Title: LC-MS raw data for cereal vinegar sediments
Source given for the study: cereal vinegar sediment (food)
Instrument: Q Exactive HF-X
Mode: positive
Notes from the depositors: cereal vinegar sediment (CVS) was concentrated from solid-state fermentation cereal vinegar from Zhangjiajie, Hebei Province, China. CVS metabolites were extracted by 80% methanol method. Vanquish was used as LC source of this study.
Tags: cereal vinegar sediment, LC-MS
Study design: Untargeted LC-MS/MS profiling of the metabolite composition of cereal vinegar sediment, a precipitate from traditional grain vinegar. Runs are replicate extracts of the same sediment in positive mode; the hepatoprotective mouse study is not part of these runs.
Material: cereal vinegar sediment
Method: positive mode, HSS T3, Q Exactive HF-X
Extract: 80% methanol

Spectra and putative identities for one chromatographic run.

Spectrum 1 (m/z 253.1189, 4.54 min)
253.1199 [83] "C12H17N2O4+ (precursor)"
235.1078 [53]
217.0975 [52] "C12H13N2O2+"
217.0694 [22]
208.0975 [100] "C11H14NO3+"
207.1132 [19] "C11H15N2O2+"
207.0839 [11]
205.0980 [23] "C11H13N2O2+"
194.0819 [15] "C10H12NO3+"
189.0739 [9]
183.0774 [9] "C8H11N2O3+"
175.0873 [47] "C10H11N2O+"
165.0551 [30] "C9H9O3+"
162.0920 [11] "C10H12NO+"
148.0762 [14] "C9H10NO+"
147.0449 [8] "C9H7O2+"
141.0383 [25]
140.0348 [25] "C6H6NO3+"
130.0506 [18] "C5H8NO3+"
129.0554 [9] "C6H9O3+"
124.0398 [33] "C6H6NO2+"
123.0443 [11] "C7H7O2+"
110.0713 [8]
96.0448 [8] "C5H6NO+"
84.0452 [11] "C4H6NO+"
81.0343 [24] "C5H5O+"
70.0659 [8] "C4H8N+"
69.0344 [12] "C4H5O+"
Assignment: Ion formula C12H17N2O4+; adduct and structure open. (p = 0.91)

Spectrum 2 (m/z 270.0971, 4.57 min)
270.0974 [100] "C12H16NO6+ (precursor)"
253.0855 [2]
252.1227 [2]
252.0872 [21] "C12H14NO5+"
243.0990 [2]
241.0839 [2]
234.0768 [12] "C12H12NO4+"
225.0878 [3]
224.0913 [2]
210.1327 [3]
206.0826 [2] "C11H12NO3+"
193.0977 [2]
192.0661 [7] "C10H10NO3+"
184.0609 [4] "C8H10NO4+"
182.0812 [2] "C9H12NO3+"
180.0640 [6]
168.0661 [3] "C8H10NO3+"
158.0454 [3] "C6H8NO4+"
138.0555 [2] "C7H8NO2+"
128.0709 [2] "C6H10NO2+"
111.0445 [2] "C6H7O2+"
102.0556 [3] "C4H8NO2+"
97.0293 [2] "C5H5O2+"
96.0450 [2] "C5H6NO+"
95.0501 [2] "C6H7O+"
87.0450 [2] "C4H7O2+"
84.0452 [4] "C4H6NO+"
70.0660 [3] "C4H8N+"
Assignment: Ion formula C12H16NO6+; adduct and structure open. (p = 1.00)

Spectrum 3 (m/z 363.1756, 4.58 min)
363.1783 [25] "C15H27N2O8+ (precursor)"
345.1669 [22] "C15H25N2O7+"
327.1561 [5] "C15H23N2O6+"
297.1457 [12] "C14H21N2O5+"
231.1349 [29] "C10H19N2O4+"
230.1398 [6] "C11H20NO4+"
213.1241 [100] "C10H17N2O3+"
201.1240 [5] "C9H17N2O3+"
123.0923 [8] "C7H11N2+"
86.0973 [10] "C5H12N+"
73.0293 [5] "C3H5O2+"
Assignment: C15H27N2O8+; most likely C15H26N2O8 as [M+H]+. No structure assigned. (p = 0.83)

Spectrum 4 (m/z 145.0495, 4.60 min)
145.0501 [26] "C6H9O4+ (precursor)"
127.0395 [30] "C6H7O3+"
99.1000 [4]
99.0448 [100] "C5H7O2+"
85.0292 [8] "C4H5O2+"
81.0343 [9] "C5H5O+"
71.0500 [26] "C4H7O+"
53.0394 [5] "C4H5+"
Assignment: Ion formula C6H9O4+; adduct and structure open. (p = 1.00)

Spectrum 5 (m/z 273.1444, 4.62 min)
273.1454 [100] "C12H21N2O5+ (precursor)"
256.1298 [3]
256.0820 [1]
255.1335 [2]
255.1042 [2]
255.0553 [3]
238.0724 [4]
237.0892 [1]
209.0931 [1] "C10H13N2O3+"
204.0986 [1]
195.0770 [1] "C9H11N2O3+"
192.0663 [2] "C10H10NO3+"
183.1134 [16] "C9H15N2O2+"
142.0504 [2] "C6H8NO3+"
130.0867 [2] "C6H12NO2+"
130.0503 [6] "C5H8NO3+"
127.0394 [1] "C6H7O3+"
116.0711 [2] "C5H10NO2+"
111.0923 [7] "C6H11N2+"
109.0289 [1] "C6H5O2+"
102.0558 [2] "C4H8NO2+"
97.0292 [5] "C5H5O2+"
86.0970 [1] "C5H12N+"
85.0289 [1] "C4H5O2+"
84.0815 [1] "C5H10N+"
84.0452 [2] "C4H6NO+"
72.0816 [2] "C4H10N+"
70.0657 [2] "C4H8N+"
Assignment: Ion formula C12H21N2O5+; adduct and structure open. (p = 0.98)

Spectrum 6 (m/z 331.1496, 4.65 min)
331.1526 [100] "C14H23N2O7+ (precursor)"
314.1264 [9]
313.1409 [78] "C14H21N2O6+"
295.1299 [25] "C14H19N2O5+"
285.1491 [19]
267.0993 [8] "C12H15N2O5+"
252.0889 [9]
249.1241 [7] "C13H17N2O3+"
237.1243 [9] "C12H17N2O3+"
170.0825 [17] "C8H12NO3+"
166.0868 [11] "C9H12NO2+"
156.1026 [7] "C8H14NO2+"
152.0718 [12] "C8H10NO2+"
147.0773 [8] "C5H11N2O3+"
130.0505 [10] "C5H8NO3+"
129.1028 [49] "C6H13N2O+"
127.0396 [9] "C6H7O3+"
116.0716 [11] "C5H10NO2+"
99.0449 [9] "C5H7O2+"
97.0291 [19] "C5H5O2+"
86.0972 [10] "C5H12N+"
85.0290 [9] "C4H5O2+"
84.0816 [29] "C5H10N+"
84.0451 [10] "C4H6NO+"
81.0342 [10] "C5H5O+"
73.0292 [7] "C3H5O2+"
72.0816 [12] "C4H10N+"
70.0660 [17] "C4H8N+"
Assignment: Ion formula probably C14H23N2O7+. (p = 0.84)

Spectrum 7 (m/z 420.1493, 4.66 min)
288.1155 [9]
126.0555 [100] "C6H8NO2+"
115.0395 [6] "C5H7O3+"
108.0451 [18] "C6H6NO+"
97.0292 [6] "C5H5O2+"
85.0291 [5] "C4H5O2+"
73.0293 [14] "C3H5O2+"
57.0343 [4] "C3H5O+"
Assignment: C17H26NO11+; most likely C17H25NO11 as [M+H]+. No structure assigned. (p = 0.98)

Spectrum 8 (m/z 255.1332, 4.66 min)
255.1359 [100] "C12H19N2O4+ (precursor)"
238.0716 [10]
237.1244 [66] "C12H17N2O3+"
237.0889 [13]
228.1025 [7]
213.1222 [10]
209.1014 [49]
195.1133 [54] "C10H15N2O2+"
195.0848 [7]
182.0975 [11]
177.1030 [76] "C10H13N2O+"
166.0593 [11]
165.1026 [11] "C9H13N2O+"
156.0773 [23]
149.1076 [11] "C9H13N2+"
142.0501 [7] "C6H8NO3+"
135.0924 [15] "C8H11N2+"
130.0502 [8] "C5H8NO3+"
127.0394 [8] "C6H7O3+"
126.0554 [20] "C6H8NO2+"
110.0718 [8]
98.0608 [8] "C5H8NO+"
97.0291 [41] "C5H5O2+"
85.0292 [10] "C4H5O2+"
84.0815 [8] "C5H10N+"
81.0341 [7] "C5H5O+"
72.0816 [9] "C4H10N+"
70.0660 [29] "C4H8N+"
Assignment: Ion formula probably C12H19N2O4+. This ion alone may not settle the call. (p = 0.87)

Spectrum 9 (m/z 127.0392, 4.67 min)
127.0396 [100] "C6H7O3+ (precursor)"
110.0244 [16]
109.0291 [36] "C6H5O2+"
99.0447 [4] "C5H7O2+"
84.0452 [5]
82.0659 [3]
81.0343 [13] "C5H5O+"
71.0500 [7] "C4H7O+"
57.0345 [2] "C3H5O+"
55.0187 [5] "C3H3O+"
53.0395 [5] "C4H5+"
Assignment: Ion formula C6H7O3+; adduct and structure open. (p = 1.00)

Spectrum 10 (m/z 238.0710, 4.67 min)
238.0716 [77] "C11H12NO5+ (precursor)"
220.1339 [5]
220.0970 [16]
220.0610 [8] "C11H10NO4+"
210.0760 [10]
193.0976 [22]
192.1018 [55]
192.0661 [49] "C10H10NO3+"
174.0915 [6]
165.0549 [11] "C9H9O3+"
164.0714 [16] "C9H10NO2+"
154.0505 [11] "C7H8NO3+"
147.0643 [5]
142.0507 [7] "C6H8NO3+"
123.0447 [6] "C7H7O2+"
116.0713 [27]
114.0553 [5] "C5H8NO2+"
110.0720 [14]
109.0292 [22] "C6H5O2+"
98.0604 [5] "C5H8NO+"
97.0291 [6] "C5H5O2+"
96.0451 [100] "C5H6NO+"
86.0968 [5]
84.0814 [5]
84.0453 [8] "C4H6NO+"
81.0344 [7] "C5H5O+"
70.0660 [8] "C4H8N+"
Assignment: Ion formula C11H12NO5+; adduct and structure open. (p = 1.00)

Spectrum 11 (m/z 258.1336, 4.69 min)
258.1342 [100] "C12H20NO5+ (precursor)"
212.1287 [86] "C11H18NO3+"
210.1131 [24] "C11H16NO3+"
202.0715 [4] "C8H12NO5+"
194.1180 [7] "C11H16NO2+"
184.0610 [4] "C8H10NO4+"
182.1182 [6] "C10H16NO2+"
168.1025 [9] "C9H14NO2+"
164.1075 [16] "C10H14NO+"
156.0660 [7] "C7H10NO3+"
143.0582 [45]
138.0555 [5] "C7H8NO2+"
112.0399 [13] "C5H6NO2+"
97.0291 [42] "C5H5O2+"
86.0972 [17] "C5H12N+"
81.0343 [9] "C5H5O+"
Assignment: Ion formula C12H20NO5+; adduct and structure open. Class: Carboxylic acids and derivatives. (p = 0.99)

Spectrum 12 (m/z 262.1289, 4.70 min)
262.1297 [100] "C11H20NO6+ (precursor)"
244.1196 [53] "C11H18NO5+"
216.1238 [70] "C10H18NO4+"
216.0865 [17]
202.0892 [12]
198.1127 [16] "C10H16NO3+"
198.0773 [7] "C9H12NO4+"
174.1129 [20] "C8H16NO3+"
172.0609 [8] "C7H10NO4+"
156.1021 [10] "C8H14NO2+"
151.0760 [9] "C9H11O2+"
149.0638 [11]
148.0605 [14] "C5H10NO4+"
143.0583 [9]
140.1078 [10] "C8H14NO+"
130.0867 [14] "C6H12NO2+"
130.0502 [31] "C5H8NO3+"
118.0866 [14] "C5H12NO2+"
118.0504 [19] "C4H8NO3+"
97.0291 [24] "C5H5O2+"
94.0293 [14] "C5H4NO+"
87.1004 [59]
86.0972 [85] "C5H12N+"
84.0814 [11] "C5H10N+"
84.0454 [12] "C4H6NO+"
81.0342 [13] "C5H5O+"
72.0816 [32] "C4H10N+"
70.0659 [14] "C4H8N+"
Assignment: Ion formula C11H20NO6+; adduct and structure open. Class: Carboxylic acids and derivatives. (p = 0.97)

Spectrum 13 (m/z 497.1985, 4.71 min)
295.1404 [7]
276.1079 [6]
267.1446 [5]
220.1083 [6]
204.0873 [55] "C8H14NO5+ HexNAc oxonium"
203.1025 [5]
186.0766 [41] "C8H12NO4+"
168.0661 [45] "C8H10NO3+"
166.0622 [15]
144.0664 [15] "C6H10NO3+"
138.0555 [100] "C7H8NO2+"
130.0869 [5]
126.0556 [52] "C6H8NO2+"
110.0716 [10]
98.0606 [4] "C5H8NO+"
84.0450 [8] "C4H6NO+"
70.0658 [5]
Assignment: Putatively (NAG)(NAM)-None (C19H32N2O13, [M+H]+): CC(=O)NC1C(OC2C(CO)OC(O)C(NC(C)=O)C2OC(C)C(=O)O)OC(CO)C(O)C1O. Belongs to Organic oxygen compounds / Organooxygen compounds.

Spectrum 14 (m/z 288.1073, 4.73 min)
288.1102 [92] "C12H18NO7+ (precursor)"
271.1298 [12]
270.1421 [18]
270.0963 [27]
252.0860 [36]
242.1015 [18]
242.0602 [56]
175.0184 [11]
173.0933 [14]
171.0777 [11]
156.0659 [17] "C7H10NO3+"
145.0977 [27]
144.0661 [43] "C6H10NO3+"
136.0766 [27] "C8H10NO+"
127.0398 [26] "C6H7O3+"
126.0555 [57] "C6H8NO2+"
116.0713 [100] "C5H10NO2+"
111.0445 [11] "C6H7O2+"
109.0291 [13] "C6H5O2+"
108.0451 [20] "C6H6NO+"
100.0768 [13] "C5H10NO+"
97.0292 [21] "C5H5O2+"
88.0400 [10] "C3H6NO2+"
86.0974 [11] "C5H12N+"
85.0292 [12] "C4H5O2+"
81.0345 [11] "C5H5O+"
72.0816 [24] "C4H10N+"
70.0659 [31] "C4H8N+"
Assignment: Ion formula C12H18NO7+; adduct and structure open. This ion alone may not settle the call. (p = 0.94)

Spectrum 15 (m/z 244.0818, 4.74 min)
244.0829 [34] "C10H14NO6+ (precursor)"
226.0716 [62] "C10H12NO5+"
216.0869 [9] "C9H14NO5+"
208.0603 [10]
198.1132 [38]
198.0947 [16]
198.0763 [19] "C9H12NO4+"
182.1081 [33]
180.1026 [33]
180.0664 [41] "C9H10NO3+"
164.0979 [12]
162.0913 [14]
162.0561 [10] "C9H8NO2+"
155.0321 [28]
143.0581 [20]
142.0504 [30] "C6H8NO3+"
140.0711 [19] "C7H10NO2+"
130.0505 [100] "C5H8NO3+"
120.0810 [10] "C8H10N+"
114.0555 [16] "C5H8NO2+"
113.0215 [44]
97.0292 [71] "C5H5O2+"
86.0972 [13]
84.0816 [17] "C5H10N+"
84.0452 [29] "C4H6NO+"
81.0340 [8] "C5H5O+"
72.0817 [16] "C4H10N+"
70.0660 [89] "C4H8N+"
Assignment: C10H14NO6+; most likely C10H13NO6 as [M+H]+. No structure assigned. Class: Carboxylic acids and derivatives. (p = 0.97)

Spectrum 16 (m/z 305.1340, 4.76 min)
235.1201 [4]
227.1033 [4] "C10H15N2O4+"
172.1532 [15]
171.1498 [8] "C9H19N2O+"
144.1024 [100] "C7H14NO2+"
143.0344 [15] "C6H7O4+"
125.0239 [11] "C6H5O3+"
110.0719 [6]
102.0557 [5] "C4H8NO2+"
98.0972 [4] "C6H12N+"
97.0290 [5] "C5H5O2+"
86.0973 [8] "C5H12N+"
85.0292 [6] "C4H5O2+"
84.0815 [5] "C5H10N+"
81.0342 [5] "C5H5O+"
76.0402 [5] "C2H6NO2+"
73.0850 [7]
72.0816 [27] "C4H10N+"
70.0660 [17] "C4H8N+"
Assignment: Precursor ion composition C12H21N2O7+; no structure assigned.

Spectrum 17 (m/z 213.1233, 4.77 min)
213.1237 [100] "C10H17N2O3+ (precursor)"
196.0802 [4]
195.1131 [12] "C10H15N2O2+"
177.1028 [7] "C10H13N2O+"
165.1027 [1] "C9H13N2O+"
153.1023 [1] "C8H13N2O+"
149.1076 [2] "C9H13N2+"
135.0921 [5] "C8H11N2+"
123.0921 [23] "C7H11N2+"
Assignment: Ion formula C10H17N2O3+; adduct and structure open. (p = 1.00)

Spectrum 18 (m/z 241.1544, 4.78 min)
241.1551 [100] "C12H21N2O3+ (precursor)"
224.0921 [3]
224.0560 [2]
223.1082 [4]
205.0982 [3]
196.0962 [1]
195.0850 [1]
181.0974 [1] "C9H13N2O2+"
180.1024 [26] "C10H14NO2+"
177.1024 [1] "C10H13N2O+"
162.0918 [10] "C10H12NO+"
152.0706 [1] "C8H10NO2+"
130.0505 [3] "C5H8NO3+"
114.0556 [2] "C5H8NO2+"
97.0291 [2] "C5H5O2+"
96.0451 [1] "C5H6NO+"
86.0609 [1] "C4H8NO+"
84.0816 [1] "C5H10N+"
84.0452 [7] "C4H6NO+"
81.0343 [2] "C5H5O+"
73.0292 [1] "C3H5O2+"
70.0659 [2] "C4H8N+"
69.0343 [2] "C4H5O+"
57.0344 [1] "C3H5O+"
Assignment: Ion formula C12H21N2O3+; adduct and structure open. (p = 0.98)

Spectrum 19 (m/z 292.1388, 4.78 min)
275.1334 [4]
274.1297 [100] "C12H20NO6+"
256.1203 [12]
246.1356 [11] "C11H20NO5+"
230.1019 [4]
228.1249 [8] "C11H18NO4+"
214.1082 [78] "C10H16NO4+"
196.0972 [18] "C10H14NO3+"
194.0816 [4] "C10H12NO3+"
182.0818 [5] "C9H12NO3+"
178.0868 [12] "C10H12NO2+"
172.0604 [5] "C7H10NO4+"
150.0917 [7] "C9H12NO+"
130.0503 [11] "C5H8NO3+"
127.0395 [4] "C6H7O3+"
112.0762 [11] "C6H10NO+"
111.0450 [7] "C6H7O2+"
110.0719 [8]
97.0291 [9] "C5H5O2+"
86.0973 [11] "C5H12N+"
86.0607 [8] "C4H8NO+"
85.0290 [6] "C4H5O2+"
84.0814 [8] "C5H10N+"
84.0453 [7] "C4H6NO+"
81.0344 [7] "C5H5O+"
72.0816 [12] "C4H10N+"
70.0659 [12] "C4H8N+"
69.0342 [5] "C4H5O+"
Assignment: C12H22NO7+; most likely C12H21NO7 as [M+H]+. No structure assigned. (p = 0.73)

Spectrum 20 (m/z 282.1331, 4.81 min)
282.1343 [96] "C14H20NO5+ (precursor)"
264.1232 [14]
236.0919 [5] "C12H14NO4+"
162.0766 [14] "C6H12NO4+"
150.0918 [10] "C9H12NO+"
144.0660 [6] "C6H10NO3+"
121.0653 [100] "C8H9O+"
Assignment: Ion formula C14H20NO5+; adduct and structure open. (p = 1.00)
